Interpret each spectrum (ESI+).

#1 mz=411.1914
strong (>30%): 351.169 [C21H23N2O3+ (loss of C2H4O2)] 289.132 [C19H17N2O+] 108.081 [C7H10N+] 107.072 106.065 [C7H8N+]
medium (5-30%): 411.191 [C23H27N2O5+ precursor] 393.182 [C23H25N2O4+ (loss of H2O)] 333.158 [C21H21N2O2+ (loss of C2H6O3)] 321.158 [C20H21N2O2+ (loss of C3H6O3)] 319.143 [C20H19N2O2+ (loss of C3H8O3)] 301.133 [C20H17N2O+] 291.147 [C19H19N2O+] 282.112 [C17H16NO3+] 274.127 273.136 261.136 252.101 [C16H14NO2+] 250.086 [C16H12NO2+] 246.119 244.101 228.100 227.096 216.102 [C13H14NO2+] 214.085 [C13H12NO2+] 212.070 [C13H10NO2+] 196.075 [C13H10NO+] 195.069 190.086 [C11H12NO2+] 186.091 [C12H12NO+] 184.075 [C12H10NO+] 168.080 [C12H10N+] 158.061 [C10H8NO+] 156.082 [C11H10N+] 144.079 130.065 [C9H8N+] 120.080 [C8H10N+]
Likely formula C23H26N2O5 ([M+H]+, ion C23H27N2O5+). Likely class: Corynanthean-type alkaloids.
Ranked candidates for C23H26N2O5 [M+H]+: Picraline, CC=C1CN2C3CC45c6ccccc6NC4(O3)C2CC1C5(COC(C)=O)C(=O)OC 0.31 | CC=C1CN2C3CC45c6ccccc6N(C(C)=O)C4(O3)C2CC1C5(CO)C(=O)OC (in silico) 0.05 | none of these 0.64

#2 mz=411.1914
strong (>30%): 106.065 [C7H8N+]
medium (5-30%): 257.104 245.105 [C17H13N2+] 232.104 231.096 [C9H15N2O5+] 230.097 [C17H12N+] 228.079 219.094 218.093 217.087 [C13H13O3+] 206.096 [C15H12N+] 204.081 [C15H10N+] 194.087 193.086 [C11H13O3+] 192.080 [C14H10N+] 191.073 180.081 [C13H10N+] 168.081 [C12H10N+] 167.073 166.064 [C12H8N+] 156.081 [C11H10N+] 154.065 [C11H8N+] 144.080 [C10H10N+] 130.065 [C9H8N+] 129.069 [C10H9+] 128.057 127.055 [C10H7+] 117.059 115.054 [C9H7+] 108.081 [C7H10N+] 107.072
weak (<5%): 244.107 243.095 [C10H15N2O5+] 155.071 143.070 [C7H11O3+] 142.066 [C10H8N+]
Putatively Picraline (C23H26N2O5, [M+H]+): CC=C1CN2C3CC45c6ccccc6NC4(O3)C2CC1C5(COC(C)=O)C(=O)OC. Class: Alkaloids and derivatives > Corynanthean-type alkaloids.

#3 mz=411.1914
strong (>30%): 108.081 [C7H10N+] 107.073 106.065 [C7H8N+]
medium (5-30%): 261.137 [C18H17N2+] 259.119 252.102 [C16H14NO2+] 250.085 [C16H12NO2+] 246.116 245.108 [C17H13N2+] 244.110 [C18H14N+] 232.106 231.100 [C14H15O3+] 230.097 [C17H12N+] 222.093 [C15H12NO+] 220.087 219.098 [C8H15N2O5+] 218.094 217.087 [C13H13O3+] 204.079 195.070 194.088 192.082 [C14H10N+] 184.074 [C12H10NO+] 180.081 [C13H10N+] 168.080 [C12H10N+] 167.073 158.060 [C10H8NO+] 156.081 [C11H10N+] 154.065 [C11H8N+] 144.080 [C10H10N+] 130.065 [C9H8N+] 129.070 [C10H9+]
weak (<5%): 243.097 [C10H15N2O5+] 233.108 [C16H13N2+] 206.092 142.066 [C10H8N+]
Neutral formula C23H26N2O5 ([M+H]+); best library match Picraline, SMILES c12ccccc1C13CC4OC1(N2)C1CC(C(=CC)CN41)C3(COC(C)=O)C(=O)OC. Compound class: Alkaloids and derivatives > Corynanthean-type alkaloids.

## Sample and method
Study design: A reference library of tandem mass spectra of 172 purified monoterpene indole alkaloids was recorded on an LC-ESI-QTOF instrument. Each run is one pure compound, and the library is used for dereplication and molecular networking. There is no experimental group comparison.
Extract: methanol
Method: LC-ESI-QTOF positive mode, C18, MS/MS 30/50/70 eV
Run type: standard
Material: pure compound standard: Picraline
Study: MetaboLights MTBLS142 - GNPS Collected tandem mass spectrometry data on monoterpene indole alkaloids from natural product chemistry research
Repository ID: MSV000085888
